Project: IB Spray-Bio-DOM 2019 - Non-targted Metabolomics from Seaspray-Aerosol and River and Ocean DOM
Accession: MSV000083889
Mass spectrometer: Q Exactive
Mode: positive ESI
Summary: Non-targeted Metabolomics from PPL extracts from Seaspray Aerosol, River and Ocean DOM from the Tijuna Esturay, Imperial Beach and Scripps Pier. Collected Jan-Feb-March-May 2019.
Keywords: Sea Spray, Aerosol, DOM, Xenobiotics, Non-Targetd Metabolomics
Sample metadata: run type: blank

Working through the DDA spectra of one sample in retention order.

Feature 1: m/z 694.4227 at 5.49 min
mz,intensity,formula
87.0443,999,C4H7O2+
89.0599,291,C4H9O2+
133.0861,175,C6H13O3+
177.1124,58,C8H17O4+
131.0704,51,C6H11O3+
219.1232,42,C10H19O5+
Annotation: C30H64NO16+; most likely C30H60O16 as [M+NH4]+. No structure assigned. Likely class: Organooxygen compounds. Estimated probability 0.98.
Chance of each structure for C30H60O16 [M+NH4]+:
- 0.18 CC(=O)OCCOCCOCCOCCOCCOCCOCCOCCOCCOCCOCCOCCOCCOCCO (in silico)
- 0.82 none of these

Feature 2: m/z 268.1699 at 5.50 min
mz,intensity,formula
268.1701,999,precursor
181.1013,753,C14H13+ (C4H9NO lost)
105.0336,600,C7H5O+
209.0967,153,C15H13O+ (C3H9N lost)
166.0777,37,
251.1768,20,
Annotation: C18H22NO+; most likely C18H22NO as [M]+. No structure assigned. Estimated probability 0.94.
Chance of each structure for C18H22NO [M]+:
- 0.18 C[N+](C)(C)C(Cc1ccccc1)C(=O)c1ccccc1 (in silico)
- 0.06 C[N+](C)(C)CC(C(=O)c1ccccc1)c1ccccc1 (in silico)
- 0.76 none of these

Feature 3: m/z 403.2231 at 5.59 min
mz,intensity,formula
403.2232,999,precursor
135.0805,691,C9H11O+
102.0551,517,C4H8NO2+
173.0963,114,C12H13O+
161.0964,93,C11H13O+
385.2116,31,C22H29N2O4+ (H2O lost)
208.1331,30,C12H18NO2+
107.0492,26,
236.1289,23,
375.2299,19,
190.1224,17,
191.1067,16,
Annotation: C22H31N2O5+; most likely C22H30N2O5 as [M+H]+. No structure assigned. Estimated probability 0.96.
Chance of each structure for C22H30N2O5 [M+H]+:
- 0.12 CC(C)(c1ccc(OCC(O)CN)cc1)c1ccc(OCC(O)CNC=O)cc1 (in silico)
- 0.88 none of these

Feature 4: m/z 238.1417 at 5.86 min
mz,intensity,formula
238.1431,999,precursor
118.0653,727,C8H8N+
197.1173,149,C11H17O3+ (H4NNa lost)
173.9788,103,
145.0893,96,
99.0600,57,
Annotation: C11H21NNaO3+; most likely C11H21NO3 as [M+Na]+. No structure assigned. This ion alone may not settle the call. Estimated probability 0.93.

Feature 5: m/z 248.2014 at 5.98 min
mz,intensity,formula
248.2014,999,precursor
117.0701,968,C9H9+
131.0858,642,C10H11+
143.0858,610,
157.1015,464,
91.0544,365,C7H7+
213.1642,294,C16H21+ (H2O + NH3 lost)
129.0701,218,C10H9+
171.1174,157,C13H15+ (C3H11NO lost)
109.1016,102,C8H13+
97.1013,96,C7H13+
83.0859,90,C6H11+
145.1016,80,C11H13+
105.0699,78,C8H9+
95.0857,75,C7H11+
189.1281,30,
167.1431,29,
81.0702,28,
Annotation: The ion is C16H26NO+. Estimated probability 1.00.
